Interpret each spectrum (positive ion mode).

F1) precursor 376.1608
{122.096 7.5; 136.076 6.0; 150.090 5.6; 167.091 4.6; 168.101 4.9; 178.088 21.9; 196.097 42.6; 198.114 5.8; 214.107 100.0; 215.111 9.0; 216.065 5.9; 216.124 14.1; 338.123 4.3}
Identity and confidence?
C16H26NO9+; most likely C16H25NO9 as [M+H]+. No structure assigned. Estimated probability 0.93. Retention time: 0.7 min.
Fragment ions: m/z 122.096 C8H12N+; m/z 136.076 C8H10NO+; m/z 196.097 C10H14NO3+ (loss of C6H12O6); m/z 198.114 C10H16NO3+ (loss of C6H10O6); m/z 214.107 C10H16NO4+ (loss of C6H10O5); m/z 216.124 C10H18NO4+ (loss of C6H8O5)

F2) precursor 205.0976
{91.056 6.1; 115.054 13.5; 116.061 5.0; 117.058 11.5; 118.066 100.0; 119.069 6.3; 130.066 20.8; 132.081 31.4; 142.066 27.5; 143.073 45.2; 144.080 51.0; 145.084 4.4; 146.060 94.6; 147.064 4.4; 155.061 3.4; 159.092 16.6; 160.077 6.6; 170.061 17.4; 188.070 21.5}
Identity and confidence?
Neutral formula C11H12N2O2 ([M+H]+); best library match Tryptophan, SMILES NC(Cc1c[nH]c2ccccc12)C(=O)O. Compound class: Organoheterocyclic compounds / Indoles and derivatives. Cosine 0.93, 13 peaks. Retention time: 0.9 min.
Fragment ions: m/z 115.054 C9H7+ (loss of C2H6N2O2); m/z 117.058 C8H7N+•; m/z 118.066 C8H8N+ (loss of C3H5NO2); m/z 130.066 C9H8N+ indolylmethyl (quinolinium); m/z 132.081 C9H10N+ (loss of C2H3NO2); m/z 142.066 C10H8N+ (loss of CH5NO2); m/z 143.073 C10H9N+•; m/z 144.080 C10H10N+ (loss of CH3NO2); m/z 146.060 C9H8NO+ (loss of C2H5NO); m/z 159.092 C10H11N2+ tryptophan immonium; m/z 170.061 C11H8NO+ (loss of H2O + NH3); m/z 188.070 C11H10NO2+ (loss of NH3)

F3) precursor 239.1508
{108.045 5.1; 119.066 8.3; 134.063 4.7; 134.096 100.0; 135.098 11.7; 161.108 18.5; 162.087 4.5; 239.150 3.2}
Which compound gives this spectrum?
The ion is C11H19N4O2+. Estimated probability 0.93. Retention time: 1.1 min.
Fragment ions: m/z 108.045 C6H6NO+ (loss of C5H13N3O); m/z 134.096 C9H12N+ (loss of C2H7N3O2); m/z 161.108 C10H13N2+ (loss of CH6N2O2); m/z 239.150 precursor

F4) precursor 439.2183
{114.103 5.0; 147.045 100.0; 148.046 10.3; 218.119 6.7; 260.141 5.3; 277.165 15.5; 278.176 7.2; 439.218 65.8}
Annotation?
C20H31N4O7+; most likely C20H30N4O7 as [M+H]+. No structure assigned. Estimated probability 0.96. Retention time: 1.2 min.
Fragment ions: m/z 114.103 C5H12N3+; m/z 147.045 C9H7O2+; m/z 218.119 C13H16NO2+; m/z 260.141 C14H18N3O2+ (loss of C6H13NO5); m/z 277.165 C13H25O6+ (loss of C7H6N4O); m/z 278.176 C16H24NO3+ (loss of C4H7N3O4); m/z 439.218 precursor
Ranked candidates for C20H30N4O7 [M+H]+: N=C(N)NCCCCNC(=O)C=Cc1ccc(OC2OC(CO)C(O)C(O)C2O)cc1 (in silico): 0.20; none of these: 0.80

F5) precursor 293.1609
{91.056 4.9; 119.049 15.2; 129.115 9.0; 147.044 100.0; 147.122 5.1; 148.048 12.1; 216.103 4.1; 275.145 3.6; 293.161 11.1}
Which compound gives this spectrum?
C14H21N4O3+; most likely C14H20N4O3 as [M+H]+. No structure assigned. Class: Cinnamic acids and derivatives. Estimated probability 0.96. Retention time: 1.4 min.
Fragment ions: m/z 119.049 C8H7O+ (loss of C6H14N4O2); m/z 147.044 C9H7O2+ (loss of C5H14N4O); m/z 216.103 C13H14NO2+ (loss of CH7N3O); m/z 293.161 precursor
Ranked candidates for C14H20N4O3 [M+H]+: N=C(N)NCC(O)CCNC(=O)C=Cc1ccc(O)cc1: 0.27; NC(N)=NCCC(O)CNC(=O)C=Cc1ccc(O)cc1: 0.04; none of these: 0.69

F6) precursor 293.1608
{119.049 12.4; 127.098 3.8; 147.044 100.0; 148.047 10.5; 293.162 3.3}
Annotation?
C14H21N4O3+; most likely C14H20N4O3 as [M+H]+. No structure assigned. Class: Cinnamic acids and derivatives. Estimated probability 0.96. Retention time: 1.5 min.
Fragment ions: m/z 119.049 C8H7O+ (loss of C6H14N4O2); m/z 147.044 C9H7O2+ (loss of C5H14N4O); m/z 293.162 precursor
Ranked candidates for C14H20N4O3 [M+H]+: N=C(N)NCC(O)CCNC(=O)C=Cc1ccc(O)cc1: 0.27; NC(N)=NCCC(O)CNC(=O)C=Cc1ccc(O)cc1: 0.04; none of these: 0.69

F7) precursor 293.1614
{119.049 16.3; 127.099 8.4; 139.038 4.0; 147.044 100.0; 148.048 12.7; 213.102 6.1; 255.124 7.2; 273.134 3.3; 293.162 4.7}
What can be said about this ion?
C14H21N4O3+; most likely C14H20N4O3 as [M+H]+. No structure assigned. Class: Cinnamic acids and derivatives. Estimated probability 0.95. Retention time: 1.7 min.
Fragment ions: m/z 119.049 C8H7O+ (loss of C6H14N4O2); m/z 127.099 C5H11N4+ (loss of C9H10O3); m/z 147.044 C9H7O2+ (loss of C5H14N4O); m/z 213.102 C13H13N2O+ (loss of CH8N2O2); m/z 293.162 precursor
Ranked candidates for C14H20N4O3 [M+H]+: N=C(N)NCC(O)CCNC(=O)C=Cc1ccc(O)cc1: 0.27; NC(N)=NCCC(O)CNC(=O)C=Cc1ccc(O)cc1: 0.04; none of these: 0.69

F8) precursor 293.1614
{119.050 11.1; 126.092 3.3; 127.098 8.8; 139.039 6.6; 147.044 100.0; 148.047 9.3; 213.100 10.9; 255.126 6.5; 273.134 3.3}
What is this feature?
C14H21N4O3+; most likely C14H20N4O3 as [M+H]+. No structure assigned. Class: Cinnamic acids and derivatives. Estimated probability 0.94. Retention time: 1.7 min.
Fragment ions: m/z 119.050 C8H7O+ (loss of C6H14N4O2); m/z 127.098 C5H11N4+ (loss of C9H10O3); m/z 139.039 C7H7O3+ (loss of C7H14N4); m/z 147.044 C9H7O2+ (loss of C5H14N4O)
Ranked candidates for C14H20N4O3 [M+H]+: N=C(N)NCC(O)CCNC(=O)C=Cc1ccc(O)cc1: 0.27; NC(N)=NCCC(O)CNC(=O)C=Cc1ccc(O)cc1: 0.04; none of these: 0.69

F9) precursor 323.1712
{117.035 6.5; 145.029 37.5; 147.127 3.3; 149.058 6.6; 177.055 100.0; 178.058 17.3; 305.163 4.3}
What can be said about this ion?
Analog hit: Feruloyl agmatine | COc1cc(C=CC(=O)NCCCCN=C(N)N)ccc1O | [M+H]+ | delta +15.9949 | +O. (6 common, 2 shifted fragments) Likely C15H22N4O4, observed as [M+H]+. Suggests an extra oxygen (hydroxylated or oxidized form). The formula is firmer than the structure. Retention time: 2.4 min.
Fragment ions: m/z 145.029 C9H5O2+ (loss of C6H18N4O2); m/z 177.055 C10H9O3+ (loss of C5H14N4O)

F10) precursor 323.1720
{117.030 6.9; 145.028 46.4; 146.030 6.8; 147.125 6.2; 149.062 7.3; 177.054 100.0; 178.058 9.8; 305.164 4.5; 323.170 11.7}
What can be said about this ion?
C15H23N4O4+; most likely C15H22N4O4 as [M+H]+. No structure assigned. Class: Cinnamic acids and derivatives. Estimated probability 0.98. Retention time: 2.4 min.
Fragment ions: m/z 117.030 C3H5N2O3+; m/z 145.028 C9H5O2+ (loss of C6H18N4O2); m/z 177.054 C10H9O3+ (loss of C5H14N4O); m/z 323.170 precursor
Ranked candidates for C15H22N4O4 [M+H]+: COc1cc(C=CC(=O)NCCC(O)CNC(=N)N)ccc1O (in silico): 0.11; COc1cc(C=CC(=O)NCC(O)CCNC(=N)N)ccc1O (in silico): 0.03; none of these: 0.86

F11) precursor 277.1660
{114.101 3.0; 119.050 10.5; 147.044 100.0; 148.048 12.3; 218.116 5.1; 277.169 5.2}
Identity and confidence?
Coumaroyl agmatine, C14H20N4O2, [M+H]+, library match (level 2). SMILES NC(N)=NCCCCNC(=O)C=Cc1ccc(O)cc1. Class: Phenylpropanoids and polyketides > Cinnamic acids and derivatives. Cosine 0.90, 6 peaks. Retention time: 2.8 min.
Fragment ions: m/z 119.050 C8H7O+ (loss of C6H14N4O); m/z 147.044 C9H7O2+ coumaroyl acylium; m/z 277.169 precursor

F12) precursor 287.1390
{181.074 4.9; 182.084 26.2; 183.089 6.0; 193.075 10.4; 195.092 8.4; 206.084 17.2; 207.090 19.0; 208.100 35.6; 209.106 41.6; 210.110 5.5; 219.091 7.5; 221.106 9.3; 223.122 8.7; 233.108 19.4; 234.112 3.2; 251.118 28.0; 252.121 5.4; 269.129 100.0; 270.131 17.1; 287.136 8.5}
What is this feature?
C16H19N2O3+; most likely C16H18N2O3 as [M+H]+. No structure assigned. Class: Harmala alkaloids. Estimated probability 1.00. Retention time: 3.1 min.
Fragment ions: m/z 182.084 C12H10N2+•; m/z 195.092 C13H11N2+ (loss of C3H8O3); m/z 206.084 C14H10N2+•; m/z 207.090 C11H13NO3+•; m/z 208.100 C14H12N2+•; m/z 233.108 C16H13N2+ (loss of 3 H2O); m/z 251.118 C16H15N2O+ (loss of 2 H2O); m/z 269.129 C16H17N2O2+ (loss of H2O)
Ranked candidates for C16H18N2O3 [M+H]+: 5-(9H-pyrido[3,4-b]indol-1-yl)pentane-1,2,5-triol, OCC(O)CCC(O)c1nccc2c1[nH]c1ccccc12 (in silico): 0.07; CC(C(O)CO)C(O)c1nccc2c1[nH]c1ccccc12 (in silico): 0.05; OCC(O)C(O)CCc1nccc2c1[nH]c1ccccc12 (in silico): 0.03; none of these: 0.85

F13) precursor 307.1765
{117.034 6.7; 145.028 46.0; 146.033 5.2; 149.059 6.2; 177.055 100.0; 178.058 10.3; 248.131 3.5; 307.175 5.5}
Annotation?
[M+H]+ of Feruloyl agmatine (C15H22N4O3); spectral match. COc1cc(C=CC(=O)NCCCCN=C(N)N)ccc1O. Compound class: Cinnamic acids and derivatives. Retention time: 3.2 min.
Fragment ions: m/z 117.034 C8H5O+ (loss of C7H18N4O2); m/z 145.028 C9H5O2+ (loss of C6H18N4O); m/z 149.059 C9H9O2+ (loss of C6H14N4O); m/z 177.055 C10H9O3+ feruloyl acylium; m/z 307.175 precursor

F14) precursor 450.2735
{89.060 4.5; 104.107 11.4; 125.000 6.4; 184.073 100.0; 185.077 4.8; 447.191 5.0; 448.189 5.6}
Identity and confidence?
No annotation. Retention time: 4.3 min.

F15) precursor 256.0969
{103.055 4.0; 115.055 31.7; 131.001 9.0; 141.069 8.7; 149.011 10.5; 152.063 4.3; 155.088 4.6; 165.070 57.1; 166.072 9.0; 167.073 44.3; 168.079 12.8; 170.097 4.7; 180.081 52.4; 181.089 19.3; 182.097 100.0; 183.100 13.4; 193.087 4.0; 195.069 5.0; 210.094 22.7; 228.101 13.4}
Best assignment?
C15H14NO3+; most likely C15H13NO3 as [M+H]+. No structure assigned. Estimated probability 0.97. Retention time: 5.4 min.
Fragment ions: m/z 103.055 C8H7+ (loss of C7H7NO3); m/z 115.055 C9H7+ (loss of C6H7NO3); m/z 141.069 C11H9+ (loss of C4H5NO3); m/z 165.070 C13H9+ (loss of C2H5NO3); m/z 167.073 C12H9N+•; m/z 170.097 C12H12N+ (loss of C3H2O3); m/z 180.081 C13H10N+ (loss of C2H4O3); m/z 181.089 C13H11N+•; m/z 182.097 C13H12N+ (loss of C2H2O3)
Ranked candidates for C15H13NO3 [M+H]+: O=Cc1ccc2n1C(Cc1ccccc1)C(=O)OC2: 0.37; O=C(O)Cc1cc2c([nH]1)C(=O)c1ccccc1CC2: 0.04; none of these: 0.59

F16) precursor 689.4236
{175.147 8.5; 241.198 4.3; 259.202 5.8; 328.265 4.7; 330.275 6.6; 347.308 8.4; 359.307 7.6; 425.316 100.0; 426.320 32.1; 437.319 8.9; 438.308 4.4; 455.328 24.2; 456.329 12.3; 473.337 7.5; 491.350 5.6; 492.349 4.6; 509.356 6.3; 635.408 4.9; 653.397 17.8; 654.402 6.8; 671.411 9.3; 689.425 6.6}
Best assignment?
Formula C34H51F3N10O2 ([M+H]+), rings plus double bonds: 13. No structure assigned. Retention time: 5.5 min.
Fragment ions: m/z 437.319 C28H41N2O2+; m/z 455.328 C21H40FN8O2+; m/z 492.349 C25H43FN7O2+ (loss of C9H9F2N3); m/z 653.397 C34H49F2N9O2+•; m/z 671.411 C34H50F3N10O+ (loss of H2O); m/z 689.425 precursor

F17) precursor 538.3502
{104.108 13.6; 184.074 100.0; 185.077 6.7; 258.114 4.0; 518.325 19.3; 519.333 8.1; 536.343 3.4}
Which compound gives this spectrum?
C26H53NO8P+; most likely C26H52NO8P as [M+H]+. No structure assigned. Class: Glycerophospholipids. Estimated probability 0.98. Retention time: 5.9 min.
Fragment ions: m/z 104.108 C5H14NO+; m/z 184.074 C5H15NO4P+

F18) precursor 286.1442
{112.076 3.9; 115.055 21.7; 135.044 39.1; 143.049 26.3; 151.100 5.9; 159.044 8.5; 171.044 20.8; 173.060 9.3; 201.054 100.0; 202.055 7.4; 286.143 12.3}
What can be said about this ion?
Neutral formula C17H19NO3 ([M+H]+); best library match Piperine, SMILES O=C(C=CC=Cc1ccc2c(c1)OCO2)N1CCCCC1. Class: Alkaloids and derivatives. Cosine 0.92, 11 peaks. Retention time: 6.0 min.
Fragment ions: m/z 112.076 C6H10NO+ (loss of C11H10O2); m/z 115.055 C9H7+ (loss of C8H13NO3); m/z 135.044 C8H7O2+ (loss of C9H13NO); m/z 143.049 C10H7O+ (loss of C7H13NO2); m/z 159.044 C10H7O2+ (loss of C7H13NO); m/z 171.044 C11H7O2+ (loss of C6H13NO); m/z 173.060 C11H9O2+ (loss of C6H11NO); m/z 201.054 C12H9O3+ (loss of C5H11N); m/z 286.143 precursor

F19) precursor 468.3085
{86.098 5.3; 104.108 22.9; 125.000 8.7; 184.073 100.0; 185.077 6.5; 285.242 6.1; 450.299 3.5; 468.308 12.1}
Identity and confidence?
LPC 14:0, C22H46NO7P, [M+H]+; lysophosphatidylcholine by its class-specific fragments. Retention time: 6.4 min.
Fragment ions: m/z 104.108 C5H14NO+; m/z 125.000 C2H6O4P+; m/z 184.073 C5H15NO4P+; m/z 285.242 C17H33O3+ (loss of C5H14NO4P); m/z 468.308 precursor

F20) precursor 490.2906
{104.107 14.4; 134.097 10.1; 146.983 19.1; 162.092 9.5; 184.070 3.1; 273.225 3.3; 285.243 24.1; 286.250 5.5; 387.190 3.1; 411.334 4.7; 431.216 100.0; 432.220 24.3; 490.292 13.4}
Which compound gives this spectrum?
Tentative: LPC 14:0 (C22H46NO7P, [M+Na]+). Branching and the place of the chain on the backbone are not determined. Compound class: lysophosphatidylcholine. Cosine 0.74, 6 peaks. Retention time: 6.4 min.
Fragment ions: m/z 104.107 C5H14NO+; m/z 146.983 C2H5NaO4P+; m/z 285.243 C17H33O3+; m/z 387.190 C17H33NaO6P+ (loss of C5H13NO); m/z 431.216 C19H37NaO7P+ (loss of C3H9N); m/z 490.292 precursor

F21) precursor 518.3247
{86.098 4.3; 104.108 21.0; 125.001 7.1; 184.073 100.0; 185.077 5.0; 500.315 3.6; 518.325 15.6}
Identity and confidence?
Level 3: LPC 18:3 | C26H48NO7P | [M+H]+. Retention time: 6.5 min.
Fragment ions: m/z 104.108 C5H14NO+; m/z 125.001 C2H6O4P+; m/z 184.073 C5H15NO4P+; m/z 518.325 precursor

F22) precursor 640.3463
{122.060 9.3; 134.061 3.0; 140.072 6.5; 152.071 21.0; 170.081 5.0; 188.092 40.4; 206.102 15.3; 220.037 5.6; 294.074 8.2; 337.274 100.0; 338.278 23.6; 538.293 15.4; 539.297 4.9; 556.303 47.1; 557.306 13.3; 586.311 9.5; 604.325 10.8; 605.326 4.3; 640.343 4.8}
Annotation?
C29H55NO12P+; most likely C29H54NO12P as [M+H]+. No structure assigned. Class: Glycerophospholipids. Estimated probability 0.98. Retention time: 6.6 min.
Fragment ions: m/z 122.060 C7H8NO+; m/z 140.072 C7H10NO2+; m/z 152.071 C8H10NO2+; m/z 170.081 C8H12NO3+; m/z 188.092 C8H14NO4+; m/z 206.102 C8H16NO5+; m/z 220.037 C7H11NO5P+; m/z 294.074 C10H17NO7P+; m/z 337.274 C21H37O3+; m/z 538.293 C28H45NO7P+ (loss of CH10O5); m/z 556.303 C28H47NO8P+ (loss of CH8O4); m/z 604.325 C29H51NO10P+ (loss of 2 H2O); m/z 640.343 precursor
Ranked candidates for C29H54NO12P [M+H]+: CCCCCC=CCC=CCCCCCCCC(=O)OCC(O)COP(=O)(O)OCCNCC1(O)OCC(O)C(O)C1O: 0.44; CCCCCC=CCC=CCCCCCCCC(=O)OC(CO)COP(=O)(O)OCCNCC1(O)OCC(O)C(O)C1O: 0.27; Hexosyl LPE 18:2, CCCCCC=CCC=CCCCCCCCC(=O)OC(CO)COP(=O)(O)OCCNC1OC(CO)C(O)C(O)C1O: 0.06; none of these: 0.23

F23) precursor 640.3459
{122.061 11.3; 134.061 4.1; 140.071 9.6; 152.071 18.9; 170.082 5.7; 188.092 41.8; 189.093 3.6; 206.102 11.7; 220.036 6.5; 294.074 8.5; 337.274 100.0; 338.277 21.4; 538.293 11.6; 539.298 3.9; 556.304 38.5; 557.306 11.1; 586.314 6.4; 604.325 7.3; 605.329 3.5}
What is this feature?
C29H55NO12P+; most likely C29H54NO12P as [M+H]+. No structure assigned. Class: Glycerophospholipids. Estimated probability 0.98. Retention time: 6.6 min.
Fragment ions: m/z 122.061 C7H8NO+; m/z 134.061 C8H8NO+; m/z 140.071 C7H10NO2+; m/z 152.071 C8H10NO2+; m/z 170.082 C8H12NO3+; m/z 188.092 C8H14NO4+; m/z 206.102 C8H16NO5+; m/z 294.074 C10H17NO7P+; m/z 337.274 C21H37O3+; m/z 538.293 C28H45NO7P+ (loss of CH10O5); m/z 556.304 C28H47NO8P+ (loss of CH8O4); m/z 586.314 C29H49NO9P+ (loss of 3 H2O); m/z 604.325 C29H51NO10P+ (loss of 2 H2O)
Ranked candidates for C29H54NO12P [M+H]+: CCCCCC=CCC=CCCCCCCCC(=O)OCC(O)COP(=O)(O)OCCNCC1(O)OCC(O)C(O)C1O: 0.44; CCCCCC=CCC=CCCCCCCCC(=O)OC(CO)COP(=O)(O)OCCNCC1(O)OCC(O)C(O)C1O: 0.27; Hexosyl LPE 18:2, CCCCCC=CCC=CCCCCCCCC(=O)OC(CO)COP(=O)(O)OCCNC1OC(CO)C(O)C(O)C1O: 0.06; none of these: 0.23

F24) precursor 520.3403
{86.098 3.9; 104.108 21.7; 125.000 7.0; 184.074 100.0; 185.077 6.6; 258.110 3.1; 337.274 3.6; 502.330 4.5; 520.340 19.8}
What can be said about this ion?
Level 3: LPC 18:2 | C26H50NO7P | [M+H]+. Retention time: 6.8 min.
Fragment ions: m/z 104.108 C5H14NO+; m/z 125.000 C2H6O4P+; m/z 184.074 C5H15NO4P+; m/z 502.330 C26H49NO6P+ (loss of H2O); m/z 520.340 precursor

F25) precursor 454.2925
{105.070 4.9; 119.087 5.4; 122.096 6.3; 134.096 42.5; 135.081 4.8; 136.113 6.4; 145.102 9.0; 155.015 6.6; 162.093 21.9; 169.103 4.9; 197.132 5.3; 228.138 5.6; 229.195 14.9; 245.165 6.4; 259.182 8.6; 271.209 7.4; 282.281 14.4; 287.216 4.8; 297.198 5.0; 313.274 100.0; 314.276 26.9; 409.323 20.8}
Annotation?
Level 3: LPE 16:0 | C21H44NO7P | [M+H]+. Branching and the place of the chain on the backbone are not determined. Retention time: 6.9 min.
Fragment ions: m/z 105.070 C8H9+; m/z 122.096 C8H12N+; m/z 134.096 C9H12N+; m/z 135.081 C9H11O+; m/z 136.113 C9H14N+; m/z 145.102 C11H13+; m/z 162.093 C10H12NO+; m/z 197.132 C15H17+; m/z 229.195 C17H25+; m/z 282.281 C18H36NO+ (loss of C3H9O6P); m/z 313.274 C19H37O3+ (loss of C2H8NO4P)

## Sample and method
Source given for the study: food metagenome
MS platform: maXis
Preparation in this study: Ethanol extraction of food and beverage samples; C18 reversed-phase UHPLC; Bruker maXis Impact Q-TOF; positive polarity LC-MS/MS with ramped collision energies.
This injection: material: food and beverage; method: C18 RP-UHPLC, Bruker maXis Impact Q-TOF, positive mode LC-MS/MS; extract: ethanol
Data set: Global Foodomics dataset 3500
